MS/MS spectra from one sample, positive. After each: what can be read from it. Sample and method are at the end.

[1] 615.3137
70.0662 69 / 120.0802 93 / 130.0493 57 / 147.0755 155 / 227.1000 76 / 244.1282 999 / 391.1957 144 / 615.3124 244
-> Ion C30H43N6O8+, likely [M+H]+ of C30H42N6O8; structure open. Likely class: Polypeptides. Confidence 0.97. tR 820 s.
Assigned peaks: 615.3124 = precursor; 244.1282 = C10H18N3O4+; 147.0755 = C5H11N2O3+; 130.0493 = C5H8NO3+; 120.0802 = C8H10N+; 70.0662 = C4H8N+
Candidates for C30H42N6O8 [M+H]+, with the chance of each: CCC(C)C(NC(=O)C1CCC(=O)N1)C(=O)NC(Cc1ccccc1)C(=O)N1CCCC1C(=O)NC(CCC(N)=O)C(=O)O (in silico) 0.14; something else 0.86

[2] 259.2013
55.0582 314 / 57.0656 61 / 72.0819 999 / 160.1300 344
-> Ion C13H27N2O3+, likely [M+H]+ of C13H26N2O3; structure open. Confidence 0.94. tR 822 s.
Assigned peaks: 72.0819 = C4H10N+

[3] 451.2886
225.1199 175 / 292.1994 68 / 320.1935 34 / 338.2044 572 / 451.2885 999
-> Ion C21H40N4NaO5+, likely [M+Na]+ of C21H40N4O5; structure open. Confidence 0.99. tR 823 s.
Assigned peaks: 451.2885 = precursor; 338.2044 = C15H29N3NaO4+; 320.1935 = C15H27N3NaO3+; 292.1994 = C14H27N3NaO2+

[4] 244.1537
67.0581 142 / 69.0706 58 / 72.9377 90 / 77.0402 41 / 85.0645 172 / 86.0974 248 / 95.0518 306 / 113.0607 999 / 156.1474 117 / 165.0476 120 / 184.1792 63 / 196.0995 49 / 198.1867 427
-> Ion formula C12H22NO4+; adduct and structure open. Confidence 0.98. tR 824 s.
Assigned peaks: 113.0607 = C6H9O2+; 86.0974 = C5H12N+; 85.0645 = C5H9O+; 69.0706 = C5H9+

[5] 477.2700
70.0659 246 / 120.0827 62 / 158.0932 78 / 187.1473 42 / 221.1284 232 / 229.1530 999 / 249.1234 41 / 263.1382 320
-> Ion C24H37N4O6+, likely [M+H]+ of C24H36N4O6; structure open. Confidence 0.97. tR 824 s.
Assigned peaks: 263.1382 = C14H19N2O3+; 249.1234 = C13H17N2O3+; 229.1530 = C11H21N2O3+; 221.1284 = C12H17N2O2+; 187.1473 = C14H19+; 158.0932 = C6H12N3O2+; 70.0659 = C4H8N+

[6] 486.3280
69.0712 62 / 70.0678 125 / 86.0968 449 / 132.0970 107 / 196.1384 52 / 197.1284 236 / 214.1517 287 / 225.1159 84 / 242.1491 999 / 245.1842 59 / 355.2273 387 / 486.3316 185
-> Ion C23H44N5O6+, likely [M+H]+ of C23H43N5O6; structure open. Confidence 0.95. tR 824 s.
Assigned peaks: 486.3316 = precursor; 355.2273 = C21H29N3O2+•; 242.1491 = C11H20N3O3+; 197.1284 = C10H17N2O2+; 86.0968 = C5H12N+

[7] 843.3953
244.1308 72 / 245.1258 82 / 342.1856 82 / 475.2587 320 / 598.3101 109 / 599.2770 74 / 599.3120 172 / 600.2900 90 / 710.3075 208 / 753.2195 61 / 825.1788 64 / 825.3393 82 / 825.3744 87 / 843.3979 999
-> No annotation. tR 827 s.

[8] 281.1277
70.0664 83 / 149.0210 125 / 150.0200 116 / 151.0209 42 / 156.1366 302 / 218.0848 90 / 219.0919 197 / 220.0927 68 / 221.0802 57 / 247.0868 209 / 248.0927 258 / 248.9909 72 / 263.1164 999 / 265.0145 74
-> Ion C17H17N2O2+, likely [M+H]+ of C17H16N2O2; structure open. Confidence 0.94. tR 829 s.
Assigned peaks: 263.1164 = C17H15N2O+; 248.0927 = C16H12N2O+•; 247.0868 = C16H11N2O+; 219.0919 = C15H11N2+; 70.0664 = C4H8N+

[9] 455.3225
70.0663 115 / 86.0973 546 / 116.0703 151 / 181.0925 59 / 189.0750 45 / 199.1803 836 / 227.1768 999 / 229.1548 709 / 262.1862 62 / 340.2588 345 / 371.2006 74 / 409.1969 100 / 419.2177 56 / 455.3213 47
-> Ion C23H43N4O5+, likely [M+H]+ of C23H42N4O5; structure open. Confidence 0.97. tR 831 s.
Assigned peaks: 455.3213 = precursor; 340.2588 = C18H34N3O3+; 229.1548 = C11H21N2O3+; 227.1768 = C12H23N2O2+; 199.1803 = C11H23N2O+; 189.0750 = C8H13O5+; 181.0925 = C4H13N4O4+; 116.0703 = C5H10NO2+; 86.0973 = C5H12N+; 70.0663 = C4H8N+

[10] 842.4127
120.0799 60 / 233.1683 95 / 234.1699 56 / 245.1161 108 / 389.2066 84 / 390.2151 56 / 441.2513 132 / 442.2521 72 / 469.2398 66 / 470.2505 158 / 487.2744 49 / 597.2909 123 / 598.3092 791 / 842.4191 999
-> Not annotated. tR 831 s.

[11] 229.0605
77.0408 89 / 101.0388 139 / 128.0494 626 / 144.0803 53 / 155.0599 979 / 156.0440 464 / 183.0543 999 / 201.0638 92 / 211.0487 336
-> Ion C12H9N2O3+, likely [M+H]+ of C12H8N2O3; structure open. Confidence 1.00. tR 832 s.
Assigned peaks: 211.0487 = C12H7N2O2+; 183.0543 = C11H7N2O+; 156.0440 = C10H6NO+; 155.0599 = C10H7N2+; 128.0494 = C9H6N+; 101.0388 = C8H5+

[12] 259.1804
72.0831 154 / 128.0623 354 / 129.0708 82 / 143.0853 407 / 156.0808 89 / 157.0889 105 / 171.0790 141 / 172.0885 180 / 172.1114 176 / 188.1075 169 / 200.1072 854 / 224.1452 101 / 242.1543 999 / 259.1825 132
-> Ion C16H23N2O+, likely [M+H]+ of C16H22N2O; structure open. Confidence 0.91. tR 832 s.
Assigned peaks: 259.1825 = precursor; 242.1543 = C16H20NO+; 200.1072 = C13H14NO+; 188.1075 = C12H14NO+; 172.1114 = C12H14N+; 172.0885 = C12H12O+•; 157.0889 = C11H11N+•; 156.0808 = C11H10N+; 143.0853 = C11H11+; 129.0708 = C10H9+; 128.0623 = C10H8+•

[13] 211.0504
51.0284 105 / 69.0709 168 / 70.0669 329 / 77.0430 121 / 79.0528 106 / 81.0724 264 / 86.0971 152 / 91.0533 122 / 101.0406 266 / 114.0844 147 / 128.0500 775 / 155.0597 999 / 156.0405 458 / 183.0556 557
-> Ion formula C12H7N2O2+; adduct and structure open. This ion alone may not settle the call. Confidence 0.97. tR 833 s.
Assigned peaks: 183.0556 = C11H7N2O+; 155.0597 = C10H7N2+; 128.0500 = C9H6N+

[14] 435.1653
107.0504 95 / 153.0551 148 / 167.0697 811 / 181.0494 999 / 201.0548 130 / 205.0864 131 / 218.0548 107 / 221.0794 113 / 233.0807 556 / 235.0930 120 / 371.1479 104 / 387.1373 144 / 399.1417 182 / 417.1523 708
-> Ion C22H27O9+, likely [M+H]+ of C22H26O9; structure open. Confidence 0.97. tR 833 s.
Assigned peaks: 417.1523 = C22H25O8+; 399.1417 = C22H23O7+; 371.1479 = C21H23O6+; 233.0807 = C13H13O4+; 221.0794 = C12H13O4+; 205.0864 = C12H13O3+; 201.0548 = C12H9O3+; 181.0494 = C9H9O4+; 167.0697 = C9H11O3+; 153.0551 = C8H9O3+; 107.0504 = C7H7O+
Candidates for C22H26O9 [M+H]+, with the chance of each: Ciwujiatone, COc1cc(C(=O)C2COC(c3cc(OC)c(O)c(OC)c3)C2CO)cc(OC)c1O 0.45; COc1cc(C2OCC3C2COC3(O)c2cc(OC)c(O)c(OC)c2)cc(OC)c1O (in silico) 0.03; something else 0.52

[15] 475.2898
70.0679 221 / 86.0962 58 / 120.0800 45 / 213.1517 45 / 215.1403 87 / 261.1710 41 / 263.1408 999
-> Ion C25H39N4O5+, likely [M+H]+ of C25H38N4O5; structure open. Likely class: Polypeptides. Confidence 0.95. tR 835 s.
Assigned peaks: 263.1408 = C14H19N2O3+; 215.1403 = C10H19N2O3+; 120.0800 = C8H10N+; 86.0962 = C5H12N+

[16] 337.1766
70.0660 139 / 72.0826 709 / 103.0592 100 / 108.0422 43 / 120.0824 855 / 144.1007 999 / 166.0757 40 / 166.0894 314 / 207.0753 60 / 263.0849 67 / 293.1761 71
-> No annotation. tR 836 s.

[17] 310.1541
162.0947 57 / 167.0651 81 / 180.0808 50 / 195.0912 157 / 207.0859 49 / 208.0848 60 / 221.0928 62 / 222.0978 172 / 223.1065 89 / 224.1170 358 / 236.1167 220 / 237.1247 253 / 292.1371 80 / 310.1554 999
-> Ion C18H20N3O2+, likely [M+H]+ of C18H19N3O2; structure open. Confidence 0.91. tR 837 s.
Assigned peaks: 310.1554 = precursor; 237.1247 = C15H15N3+•; 236.1167 = C15H14N3+; 224.1170 = C14H14N3+; 195.0912 = C13H11N2+; 180.0808 = C13H10N+

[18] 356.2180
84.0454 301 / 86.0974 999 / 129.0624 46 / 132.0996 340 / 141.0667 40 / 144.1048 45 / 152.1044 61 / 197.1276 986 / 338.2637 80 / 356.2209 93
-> Ion formula C17H30N3O5+; adduct and structure open. Confidence 1.00. tR 837 s.
Assigned peaks: 356.2209 = precursor; 197.1276 = C10H17N2O2+; 141.0667 = C6H9N2O2+; 86.0974 = C5H12N+; 84.0454 = C4H6NO+

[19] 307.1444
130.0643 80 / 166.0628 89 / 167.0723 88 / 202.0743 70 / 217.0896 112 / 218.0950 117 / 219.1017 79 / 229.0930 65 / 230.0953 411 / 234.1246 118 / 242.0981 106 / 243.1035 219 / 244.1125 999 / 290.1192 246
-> Ion C19H19N2O2+, likely [M+H]+ of C19H18N2O2; structure open. Confidence 0.98. tR 840 s.
Assigned peaks: 290.1192 = C19H16NO2+; 244.1125 = C18H14N+; 243.1035 = C18H13N+•; 242.0981 = C18H12N+; 230.0953 = C17H12N+; 218.0950 = C16H12N+; 217.0896 = C16H11N+•; 130.0643 = C9H8N+
Candidates for C19H18N2O2 [M+H]+, with the chance of each: O=C(O)C1Cc2c([nH]c3ccccc23)C(Cc2ccccc2)N1 0.21; CC1(c2ccccc2)NC(C(=O)O)Cc2c1[nH]c1ccccc21 0.03; something else 0.76

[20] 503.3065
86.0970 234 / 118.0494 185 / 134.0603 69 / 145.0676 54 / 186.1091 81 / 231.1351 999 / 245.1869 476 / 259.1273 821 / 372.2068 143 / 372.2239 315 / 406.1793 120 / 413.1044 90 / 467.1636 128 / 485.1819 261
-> Ion C23H43N4O8+, likely [M+H]+ of C23H42N4O8; structure open. Confidence 0.94. tR 840 s.
Assigned peaks: 372.2068 = C21H28N2O4+•; 259.1273 = C11H19N2O5+; 245.1869 = C12H25N2O3+; 231.1351 = C10H19N2O4+; 134.0603 = C8H8NO+; 118.0494 = C4H8NO3+; 86.0970 = C5H12N+

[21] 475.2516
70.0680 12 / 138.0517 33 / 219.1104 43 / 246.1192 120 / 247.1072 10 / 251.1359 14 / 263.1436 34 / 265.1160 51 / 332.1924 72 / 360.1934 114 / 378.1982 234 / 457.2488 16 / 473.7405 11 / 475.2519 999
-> Ion C22H36N4NaO6+, likely [M+Na]+ of C22H36N4O6; structure open. Confidence 0.94. tR 841 s.
Assigned peaks: 475.2519 = precursor; 378.1982 = C17H29N3NaO5+; 360.1934 = C19H26N3O4+; 263.1436 = C19H19O+

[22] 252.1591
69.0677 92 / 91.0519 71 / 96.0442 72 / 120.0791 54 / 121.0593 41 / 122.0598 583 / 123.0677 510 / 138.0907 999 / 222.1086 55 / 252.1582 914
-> Ion C14H22NO3+, likely [M+H]+ of C14H21NO3; structure open. Confidence 0.91. tR 843 s.
Assigned peaks: 252.1582 = precursor; 138.0907 = C8H12NO+; 123.0677 = C7H9NO+•; 122.0598 = C7H8NO+; 96.0442 = C5H6NO+

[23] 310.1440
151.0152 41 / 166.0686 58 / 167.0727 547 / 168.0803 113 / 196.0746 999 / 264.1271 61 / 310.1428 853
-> Ion formula C19H20NO3+; adduct and structure open. Confidence 0.98. tR 845 s.
Assigned peaks: 310.1428 = precursor; 196.0746 = C13H10NO+; 168.0803 = C12H10N+; 167.0727 = C12H9N+•

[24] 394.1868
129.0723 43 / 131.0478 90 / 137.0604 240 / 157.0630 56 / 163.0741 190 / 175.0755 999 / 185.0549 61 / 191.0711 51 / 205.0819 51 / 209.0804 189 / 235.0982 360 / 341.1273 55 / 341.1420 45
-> Ion C20H28NO7+, likely [M+NH4]+ of C20H24O7; structure open. Confidence 0.97. tR 846 s.
Assigned peaks: 235.0982 = C13H15O4+; 209.0804 = C11H13O4+; 191.0711 = C11H11O3+; 175.0755 = C11H11O2+; 137.0604 = C8H9O2+

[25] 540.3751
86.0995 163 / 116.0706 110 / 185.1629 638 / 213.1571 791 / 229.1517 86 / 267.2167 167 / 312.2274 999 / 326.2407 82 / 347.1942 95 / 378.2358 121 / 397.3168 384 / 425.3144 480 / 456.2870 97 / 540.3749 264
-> Ion C27H50N5O6+, likely [M+H]+ of C27H49N5O6; structure open. Confidence 0.96. tR 847 s.
Assigned peaks: 540.3749 = precursor; 425.3144 = C22H41N4O4+; 397.3168 = C21H41N4O3+; 378.2358 = C15H32N5O6+; 347.1942 = C14H27N4O6+; 326.2407 = C12H32N5O5+; 312.2274 = C16H30N3O3+; 267.2167 = C14H27N4O+; 116.0706 = C5H10NO2+

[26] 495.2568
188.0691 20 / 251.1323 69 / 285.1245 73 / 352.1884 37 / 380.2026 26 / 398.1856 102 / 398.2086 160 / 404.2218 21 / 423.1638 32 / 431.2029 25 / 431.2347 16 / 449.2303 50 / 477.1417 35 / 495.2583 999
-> Ion C25H36N4NaO5+, likely [M+Na]+ of C25H36N4O5; structure open. This ion alone may not settle the call. Confidence 0.93. tR 848 s.
Assigned peaks: 495.2583 = precursor; 449.2303 = C24H32N3NaO4+•; 423.1638 = C20H24N4NaO5+; 404.2218 = C24H31NNaO3+; 398.2086 = C22H28N3O4+; 251.1323 = C17H17NO+•; 188.0691 = C9H11NNaO2+

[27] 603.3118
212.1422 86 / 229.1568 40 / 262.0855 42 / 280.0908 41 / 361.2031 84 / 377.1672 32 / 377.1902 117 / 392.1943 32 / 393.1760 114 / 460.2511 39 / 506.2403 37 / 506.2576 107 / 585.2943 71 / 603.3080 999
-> Ion C27H44N6NaO8+, likely [M+Na]+ of C27H44N6O8; structure open. Likely class: Polypeptides. This ion alone may not settle the call. Confidence 0.92. tR 848 s.
Assigned peaks: 603.3080 = precursor; 460.2511 = C21H35N5NaO5+; 229.1568 = C14H22NaO+

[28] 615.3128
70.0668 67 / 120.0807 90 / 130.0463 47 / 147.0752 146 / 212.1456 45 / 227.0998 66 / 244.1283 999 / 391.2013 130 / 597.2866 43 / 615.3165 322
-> Ion C30H43N6O8+, likely [M+H]+ of C30H42N6O8; structure open. Likely class: Polypeptides. Confidence 0.95. tR 850 s.
Assigned peaks: 615.3165 = precursor; 391.2013 = C24H27N2O3+; 244.1283 = C10H18N3O4+; 120.0807 = C8H10N+
Candidates for C30H42N6O8 [M+H]+, with the chance of each: CCC(C)C(NC(=O)C1CCC(=O)N1)C(=O)NC(Cc1ccccc1)C(=O)N1CCCC1C(=O)NC(CCC(N)=O)C(=O)O (in silico) 0.14; something else 0.86

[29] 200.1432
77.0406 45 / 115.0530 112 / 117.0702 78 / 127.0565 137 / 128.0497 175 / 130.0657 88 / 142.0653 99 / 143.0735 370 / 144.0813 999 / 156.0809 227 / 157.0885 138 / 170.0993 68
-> Ion formula C14H18N+; adduct and structure open. Confidence 0.99. tR 852 s.
Assigned peaks: 157.0885 = C11H11N+•; 156.0809 = C11H10N+; 144.0813 = C10H10N+; 143.0735 = C10H9N+•; 142.0653 = C10H8N+; 130.0657 = C9H8N+; 128.0497 = C9H6N+; 117.0702 = C9H9+; 115.0530 = C9H7+

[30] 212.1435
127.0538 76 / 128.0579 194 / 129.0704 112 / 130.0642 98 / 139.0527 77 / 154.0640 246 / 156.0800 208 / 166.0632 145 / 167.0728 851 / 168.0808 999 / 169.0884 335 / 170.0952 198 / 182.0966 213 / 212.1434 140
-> Ion formula C15H18N+; adduct and structure open. Confidence 1.00. tR 852 s.
Assigned peaks: 182.0966 = C13H12N+; 170.0952 = C12H12N+; 169.0884 = C12H11N+•; 168.0808 = C12H10N+; 156.0800 = C11H10N+; 154.0640 = C11H8N+; 130.0642 = C9H8N+; 129.0704 = C10H9+; 127.0538 = C10H7+

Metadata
Source given for the study: vinegar
Mass spectrometer: Agilent 5977B,  TripleTOF5600
Run details: material: commercial vinegar
Title: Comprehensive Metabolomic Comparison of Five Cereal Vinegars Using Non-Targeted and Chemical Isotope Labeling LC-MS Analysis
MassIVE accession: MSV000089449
